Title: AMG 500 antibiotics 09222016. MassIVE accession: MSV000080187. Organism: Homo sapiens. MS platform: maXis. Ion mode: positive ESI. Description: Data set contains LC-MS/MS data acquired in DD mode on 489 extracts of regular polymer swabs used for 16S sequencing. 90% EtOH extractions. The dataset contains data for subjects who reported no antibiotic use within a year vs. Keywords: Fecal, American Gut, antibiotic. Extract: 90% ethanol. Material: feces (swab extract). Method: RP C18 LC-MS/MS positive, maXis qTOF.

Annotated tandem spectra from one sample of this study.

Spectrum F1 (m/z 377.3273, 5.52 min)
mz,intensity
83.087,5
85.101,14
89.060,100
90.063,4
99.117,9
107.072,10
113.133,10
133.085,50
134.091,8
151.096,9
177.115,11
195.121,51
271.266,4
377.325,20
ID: C21H45O5+; most likely C21H44O5 as [M+H]+. No structure assigned. Likely class: Organooxygen compounds.
Assigned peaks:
- 377.325 = precursor
- 195.121 = C8H19O5+
- 151.096 = C6H15O4+
- 113.133 = C8H17+
- 99.117 = C7H15+
- 85.101 = C6H13+
Structure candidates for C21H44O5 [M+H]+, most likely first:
- 0.43 2-[2-[2-(2-tridecoxyethoxy)ethoxy]ethoxy]ethanol, CCCCCCCCCCCCCOCCOCCOCCOCCO
- 0.05 2-[2-[2-[2-(11-methyldodecoxy)ethoxy]ethoxy]ethoxy]ethanol, CC(C)CCCCCCCCCCOCCOCCOCCOCCO
- 0.52 other

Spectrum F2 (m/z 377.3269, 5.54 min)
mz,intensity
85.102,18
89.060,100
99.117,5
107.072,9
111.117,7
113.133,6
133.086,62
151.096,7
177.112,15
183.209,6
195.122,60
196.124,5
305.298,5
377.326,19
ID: C21H45O5+; most likely C21H44O5 as [M+H]+. No structure assigned.
Assigned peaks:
- 377.326 = precursor
- 195.122 = C8H19O5+
- 151.096 = C6H15O4+
- 113.133 = C8H17+
- 111.117 = C8H15+
- 99.117 = C7H15+
- 85.102 = C6H13+
Structure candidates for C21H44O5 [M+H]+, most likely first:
- 0.43 2-[2-[2-(2-tridecoxyethoxy)ethoxy]ethoxy]ethanol, CCCCCCCCCCCCCOCCOCCOCCOCCO
- 0.05 2-[2-[2-[2-(11-methyldodecoxy)ethoxy]ethoxy]ethoxy]ethanol, CC(C)CCCCCCCCCCOCCOCCOCCOCCO
- 0.52 other

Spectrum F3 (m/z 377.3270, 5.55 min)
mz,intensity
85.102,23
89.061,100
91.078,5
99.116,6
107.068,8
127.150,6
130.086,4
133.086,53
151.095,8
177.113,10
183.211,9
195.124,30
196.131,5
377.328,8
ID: C21H45O5+; most likely C21H44O5 as [M+H]+. No structure assigned. Likely class: Organooxygen compounds.
Assigned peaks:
- 377.328 = precursor
- 195.124 = C8H19O5+
- 183.211 = C13H27+
- 151.095 = C6H15O4+
- 99.116 = C7H15+
- 85.102 = C6H13+
Structure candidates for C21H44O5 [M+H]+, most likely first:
- 0.43 2-[2-[2-(2-tridecoxyethoxy)ethoxy]ethoxy]ethanol, CCCCCCCCCCCCCOCCOCCOCCOCCO
- 0.05 2-[2-[2-[2-(11-methyldodecoxy)ethoxy]ethoxy]ethoxy]ethanol, CC(C)CCCCCCCCCCOCCOCCOCCOCCO
- 0.52 other

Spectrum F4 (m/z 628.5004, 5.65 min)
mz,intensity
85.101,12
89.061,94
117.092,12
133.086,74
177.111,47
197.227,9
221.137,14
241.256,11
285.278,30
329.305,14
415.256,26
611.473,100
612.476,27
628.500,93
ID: Level 3: related to the [M+NH4]+ ion of Polidocanol, CCCCCCCCCCCCOCCOCCOCCOCCOCCOCCOCCOCCOCCO, with +C2H4 (+28.0313 Da). Formula C32H66O10, [M+NH4]+. The scaffold is a hypothesis.
Assigned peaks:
- 628.500 = precursor
- 611.473 = C32H67O10+ (loss of NH3)
- 415.256 = C18H39O10+
- 329.305 = C20H41O3+
- 285.278 = C18H37O2+
- 221.137 = C10H21O5+
- 197.227 = C14H29+
- 177.111 = C8H17O4+
- 133.086 = C6H13O3+
- 117.092 = C6H13O2+
- 89.061 = C4H9O2+
- 85.101 = C6H13+

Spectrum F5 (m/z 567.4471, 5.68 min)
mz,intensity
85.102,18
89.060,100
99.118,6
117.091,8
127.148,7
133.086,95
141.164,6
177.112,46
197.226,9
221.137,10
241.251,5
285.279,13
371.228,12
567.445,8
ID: C30H63O9+; most likely C30H62O9 as [M+H]+. No structure assigned. Likely class: Organooxygen compounds.
Assigned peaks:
- 567.445 = precursor
- 371.228 = C16H35O9+
- 285.279 = C18H37O2+
- 241.251 = C16H33O+
- 221.137 = C10H21O5+
- 197.226 = C14H29+
- 177.112 = C8H17O4+
- 141.164 = C10H21+
- 133.086 = C6H13O3+
- 127.148 = C9H19+
- 117.091 = C6H13O2+
- 89.060 = C4H9O2+
- 85.102 = C6H13+
Structure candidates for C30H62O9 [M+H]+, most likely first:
- 0.49 CCCCCCCCCCCCCCOCCOCCOCCOCCOCCOCCOCCOCCO
- 0.51 other

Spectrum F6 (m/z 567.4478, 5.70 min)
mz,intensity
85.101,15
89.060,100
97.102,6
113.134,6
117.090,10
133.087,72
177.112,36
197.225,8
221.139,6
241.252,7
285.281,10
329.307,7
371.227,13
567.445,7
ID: C30H63O9+; most likely C30H62O9 as [M+H]+. No structure assigned. Likely class: Organooxygen compounds.
Assigned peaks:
- 567.445 = precursor
- 371.227 = C16H35O9+
- 329.307 = C20H41O3+
- 285.281 = C18H37O2+
- 241.252 = C16H33O+
- 221.139 = C10H21O5+
- 197.225 = C14H29+
- 177.112 = C8H17O4+
- 133.087 = C6H13O3+
- 117.090 = C6H13O2+
- 113.134 = C8H17+
- 97.102 = C7H13+
- 89.060 = C4H9O2+
- 85.101 = C6H13+
Structure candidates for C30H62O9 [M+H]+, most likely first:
- 0.49 CCCCCCCCCCCCCCOCCOCCOCCOCCOCCOCCOCCOCCO
- 0.51 other

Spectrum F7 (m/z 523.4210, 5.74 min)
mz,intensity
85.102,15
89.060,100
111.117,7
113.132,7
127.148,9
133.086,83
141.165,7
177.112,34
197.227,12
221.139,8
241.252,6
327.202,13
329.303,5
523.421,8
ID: C28H59O8+; most likely C28H58O8 as [M+H]+. No structure assigned.
Assigned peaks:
- 523.421 = precursor
- 329.303 = C20H41O3+
- 327.202 = C14H31O8+
- 241.252 = C16H33O+
- 197.227 = C14H29+
- 127.148 = C9H19+
- 113.132 = C8H17+
- 111.117 = C8H15+
- 85.102 = C6H13+
Structure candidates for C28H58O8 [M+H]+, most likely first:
- 0.45 CCCCCCCCCCCCCCOCCOCCOCCOCCOCCOCCOCCO
- 0.55 other

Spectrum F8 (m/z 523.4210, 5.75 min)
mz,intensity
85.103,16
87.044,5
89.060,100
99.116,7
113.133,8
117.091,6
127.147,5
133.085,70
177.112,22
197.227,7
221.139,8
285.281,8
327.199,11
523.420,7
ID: C28H59O8+; most likely C28H58O8 as [M+H]+. No structure assigned. Likely class: Organooxygen compounds.
Assigned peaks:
- 523.420 = precursor
- 327.199 = C14H31O8+
- 197.227 = C14H29+
- 117.091 = C6H13O2+
- 113.133 = C8H17+
- 99.116 = C7H15+
- 87.044 = C4H7O2+
Structure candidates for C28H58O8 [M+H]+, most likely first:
- 0.45 CCCCCCCCCCCCCCOCCOCCOCCOCCOCCOCCOCCO
- 0.55 other

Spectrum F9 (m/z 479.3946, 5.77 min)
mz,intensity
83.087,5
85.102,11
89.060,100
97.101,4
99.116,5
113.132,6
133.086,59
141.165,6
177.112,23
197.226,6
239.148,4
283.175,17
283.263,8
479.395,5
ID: C26H55O7+; most likely C26H54O7 as [M+H]+. No structure assigned. Likely class: Organooxygen compounds.
Assigned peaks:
- 479.395 = precursor
- 283.175 = C12H27O7+
- 239.148 = C10H23O6+
- 197.226 = C14H29+
- 141.165 = C10H21+
- 113.132 = C8H17+
- 99.116 = C7H15+
- 97.101 = C7H13+
- 85.102 = C6H13+
- 83.087 = C6H11+
Structure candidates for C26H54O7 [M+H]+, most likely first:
- 0.47 3,6,9,12,15,18-Hexaoxadotriacontan-1-ol, CCCCCCCCCCCCCCOCCOCCOCCOCCOCCOCCO
- 0.53 other

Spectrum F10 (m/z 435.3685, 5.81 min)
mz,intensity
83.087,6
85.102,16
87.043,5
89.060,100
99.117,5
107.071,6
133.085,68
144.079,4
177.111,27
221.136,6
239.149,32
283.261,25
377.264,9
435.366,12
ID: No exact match. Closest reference: Laureth-5, CCCCCCCCCCCCOCCOCCOCCOCCOCCO ([M+H]+ 407.3367), shifted by +28.0313 (+C2H4). Likely C24H50O6, observed as [M+H]+. The formula is firmer than the structure.
Assigned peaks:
- 435.366 = precursor
- 239.149 = C10H23O6+
- 99.117 = C7H15+
- 85.102 = C6H13+

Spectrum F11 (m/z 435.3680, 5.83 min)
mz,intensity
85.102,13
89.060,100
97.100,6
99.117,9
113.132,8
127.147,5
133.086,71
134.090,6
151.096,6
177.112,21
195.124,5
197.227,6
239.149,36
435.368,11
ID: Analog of Laureth-5 (CCCCCCCCCCCCOCCOCCOCCOCCOCCO); mass difference +28.0313, +C2H4. Likely C24H50O6, observed as [M+H]+. Likely change: C2H4 more (chain two carbons longer, or two methyls). The formula is firmer than the structure.
Assigned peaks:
- 435.368 = precursor
- 239.149 = C10H23O6+
- 197.227 = C14H29+
- 195.124 = C8H19O5+
- 151.096 = C6H15O4+
- 127.147 = C9H19+
- 113.132 = C8H17+
- 99.117 = C7H15+
- 97.100 = C7H13+
- 85.102 = C6H13+

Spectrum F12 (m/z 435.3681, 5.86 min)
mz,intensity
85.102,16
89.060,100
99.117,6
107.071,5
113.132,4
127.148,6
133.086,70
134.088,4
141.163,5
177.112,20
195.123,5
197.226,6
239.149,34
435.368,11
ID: Level 3: related to the [M+H]+ ion of Laureth-5, CCCCCCCCCCCCOCCOCCOCCOCCOCCO, with +C2H4 (+28.0313 Da). That gives C24H50O6 ([M+H]+). Probably C2H4 more (chain two carbons longer, or two methyls); the site is not known. The scaffold is a hypothesis.
Assigned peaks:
- 435.368 = precursor
- 239.149 = C10H23O6+
- 197.226 = C14H29+
- 195.123 = C8H19O5+
- 141.163 = C10H21+
- 127.148 = C9H19+
- 113.132 = C8H17+
- 99.117 = C7H15+
- 85.102 = C6H13+

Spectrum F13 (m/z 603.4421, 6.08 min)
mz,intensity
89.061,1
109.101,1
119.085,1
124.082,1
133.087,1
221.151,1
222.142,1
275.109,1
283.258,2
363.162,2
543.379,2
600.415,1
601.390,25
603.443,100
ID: No confident match or formula.

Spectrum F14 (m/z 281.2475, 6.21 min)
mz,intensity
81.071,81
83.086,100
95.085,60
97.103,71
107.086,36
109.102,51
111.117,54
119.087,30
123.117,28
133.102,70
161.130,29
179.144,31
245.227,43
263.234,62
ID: The ion is C18H33O2+. Likely class: Fatty Acyls.
Assigned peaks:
- 245.227 = C18H29+ (loss of 2 H2O)
- 179.144 = C12H19O+
- 133.102 = C10H13+
- 123.117 = C9H15+
- 111.117 = C8H15+
- 109.102 = C8H13+
- 107.086 = C8H11+
- 95.085 = C7H11+
- 83.086 = C6H11+
- 81.071 = C6H9+

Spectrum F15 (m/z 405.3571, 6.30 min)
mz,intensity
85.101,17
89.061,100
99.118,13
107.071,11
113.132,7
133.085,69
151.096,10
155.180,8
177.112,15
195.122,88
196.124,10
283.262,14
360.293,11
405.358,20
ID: The ion is C23H49O5+. Likely class: Organooxygen compounds.
Assigned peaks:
- 405.358 = precursor
- 195.122 = C8H19O5+
- 155.180 = C11H23+
- 151.096 = C6H15O4+
- 113.132 = C8H17+
- 107.071 = C4H11O3+
- 99.118 = C7H15+
- 85.101 = C6H13+

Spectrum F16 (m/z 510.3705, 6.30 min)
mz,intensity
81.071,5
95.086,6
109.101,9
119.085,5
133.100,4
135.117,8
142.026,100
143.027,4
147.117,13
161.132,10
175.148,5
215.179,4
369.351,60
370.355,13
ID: C29H52NO4P, [M+H]+, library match (level 2). SMILES CC(C)CCCC(C)C1CCC2C3CC=C4CC(OP(=O)(O)OCCN)CCC4(C)C3CCC12C.
Assigned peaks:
- 369.351 = C27H45+
- 215.179 = C16H23+
- 175.148 = C13H19+
- 161.132 = C12H17+
- 147.117 = C11H15+
- 142.026 = C2H9NO4P+
- 135.117 = C10H15+
- 133.100 = C10H13+
- 119.085 = C9H11+
- 109.101 = C8H13+
- 95.086 = C7H11+
- 81.071 = C6H9+

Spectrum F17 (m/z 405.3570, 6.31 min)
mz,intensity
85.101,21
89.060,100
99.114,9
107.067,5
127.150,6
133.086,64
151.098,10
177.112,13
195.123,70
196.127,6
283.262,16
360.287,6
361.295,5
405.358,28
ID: The ion is C23H49O5+.
Assigned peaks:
- 405.358 = precursor
- 361.295 = C20H41O5+ (loss of C3H8)
- 195.123 = C8H19O5+
- 151.098 = C6H15O4+
- 85.101 = C6H13+

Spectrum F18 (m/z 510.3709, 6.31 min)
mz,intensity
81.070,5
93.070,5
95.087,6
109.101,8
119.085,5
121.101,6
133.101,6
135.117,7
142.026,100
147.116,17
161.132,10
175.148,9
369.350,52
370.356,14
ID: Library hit: CC(C)CCCC(C)C1CCC2C3CC=C4CC(OP(=O)(O)OCCN)CCC4(C)C3CCC12C; C29H52NO4P; [M+H]+.
Assigned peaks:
- 369.350 = C27H45+
- 175.148 = C13H19+
- 161.132 = C12H17+
- 147.116 = C11H15+
- 142.026 = C2H9NO4P+
- 135.117 = C10H15+
- 133.101 = C10H13+
- 121.101 = C9H13+
- 119.085 = C9H11+
- 109.101 = C8H13+
- 95.087 = C7H11+
- 93.070 = C7H9+
- 81.070 = C6H9+

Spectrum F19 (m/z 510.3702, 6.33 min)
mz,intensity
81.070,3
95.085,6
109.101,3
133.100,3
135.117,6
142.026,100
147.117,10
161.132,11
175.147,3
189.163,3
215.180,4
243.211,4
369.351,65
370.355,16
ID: [M+H]+ of C29H52NO4P; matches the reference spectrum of CC(C)CCCC(C)C1CCC2C3CC=C4CC(OP(=O)(O)OCCN)CCC4(C)C3CCC12C.
Assigned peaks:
- 369.351 = C27H45+
- 243.211 = C18H27+
- 215.180 = C16H23+
- 189.163 = C14H21+
- 175.147 = C13H19+
- 161.132 = C12H17+
- 147.117 = C11H15+
- 142.026 = C2H9NO4P+
- 135.117 = C10H15+
- 133.100 = C10H13+
- 109.101 = C8H13+
- 95.085 = C7H11+
- 81.070 = C6H9+

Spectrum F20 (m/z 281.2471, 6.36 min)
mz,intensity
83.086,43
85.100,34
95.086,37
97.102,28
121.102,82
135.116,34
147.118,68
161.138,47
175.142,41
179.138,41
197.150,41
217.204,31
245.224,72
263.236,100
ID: The ion is C18H33O2+.
Assigned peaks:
- 263.236 = C18H31O+ (loss of H2O)
- 245.224 = C18H29+ (loss of 2 H2O)
- 147.118 = C11H15+
- 135.116 = C10H15+
- 121.102 = C9H13+
- 97.102 = C7H13+
- 95.086 = C7H11+
- 85.100 = C6H13+
- 83.086 = C6H11+

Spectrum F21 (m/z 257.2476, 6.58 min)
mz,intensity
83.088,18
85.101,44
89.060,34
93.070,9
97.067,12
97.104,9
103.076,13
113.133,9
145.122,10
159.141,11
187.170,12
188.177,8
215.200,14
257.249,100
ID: The ion is C16H33O2+. Likely class: Fatty Acyls.
Assigned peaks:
- 257.249 = precursor
- 215.200 = C13H27O2+ (loss of C3H6)
- 187.170 = C11H23O2+ (loss of C5H10)
- 145.122 = C8H17O2+
- 113.133 = C8H17+
- 103.076 = C5H11O2+
- 93.070 = C7H9+
- 85.101 = C6H13+
Structure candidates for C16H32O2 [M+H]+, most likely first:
- 0.25 Methyl pentadecanoate, CCCCCCCCCCCCCCC(=O)OC
- 0.06 Palmitic acid, CCCCCCCCCCCCCCCC(=O)O
- 0.69 other

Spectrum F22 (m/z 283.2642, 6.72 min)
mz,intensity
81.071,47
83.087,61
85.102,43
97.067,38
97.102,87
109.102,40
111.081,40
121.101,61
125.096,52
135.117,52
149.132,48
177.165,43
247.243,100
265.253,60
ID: The ion is C18H35O2+.
Assigned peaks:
- 265.253 = C18H33O+ (loss of H2O)
- 247.243 = C18H31+ (loss of 2 H2O)
- 149.132 = C11H17+
- 135.117 = C10H15+
- 125.096 = C8H13O+
- 121.101 = C9H13+
- 111.081 = C7H11O+
- 109.102 = C8H13+
- 97.102 = C7H13+
- 85.102 = C6H13+
- 83.087 = C6H11+
- 81.071 = C6H9+

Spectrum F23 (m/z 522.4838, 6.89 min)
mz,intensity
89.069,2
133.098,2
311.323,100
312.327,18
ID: Unknown.

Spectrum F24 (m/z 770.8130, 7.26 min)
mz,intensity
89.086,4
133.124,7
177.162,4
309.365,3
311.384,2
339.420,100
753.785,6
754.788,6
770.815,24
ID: Unknown.

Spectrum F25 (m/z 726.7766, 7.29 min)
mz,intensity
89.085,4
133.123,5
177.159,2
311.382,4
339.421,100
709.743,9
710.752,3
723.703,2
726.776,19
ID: Unassigned.

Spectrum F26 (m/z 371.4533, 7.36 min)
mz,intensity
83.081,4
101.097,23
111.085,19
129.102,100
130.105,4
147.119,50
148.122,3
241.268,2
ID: Not annotated.

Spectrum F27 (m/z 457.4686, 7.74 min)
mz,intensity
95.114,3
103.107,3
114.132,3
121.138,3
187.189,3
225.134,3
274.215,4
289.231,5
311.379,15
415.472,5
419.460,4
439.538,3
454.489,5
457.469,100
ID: No confident match or formula.

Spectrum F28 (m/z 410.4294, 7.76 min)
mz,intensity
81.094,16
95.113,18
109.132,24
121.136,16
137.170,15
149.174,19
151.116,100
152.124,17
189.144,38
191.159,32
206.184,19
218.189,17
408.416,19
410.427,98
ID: Unknown.

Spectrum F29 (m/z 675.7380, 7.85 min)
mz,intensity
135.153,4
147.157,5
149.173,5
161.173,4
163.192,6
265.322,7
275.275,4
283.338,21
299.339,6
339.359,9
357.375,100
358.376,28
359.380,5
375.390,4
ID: Unknown.

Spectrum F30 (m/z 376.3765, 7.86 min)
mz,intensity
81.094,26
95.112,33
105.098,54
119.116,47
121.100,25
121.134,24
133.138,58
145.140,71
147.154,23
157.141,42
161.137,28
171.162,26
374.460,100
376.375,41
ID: Unknown.
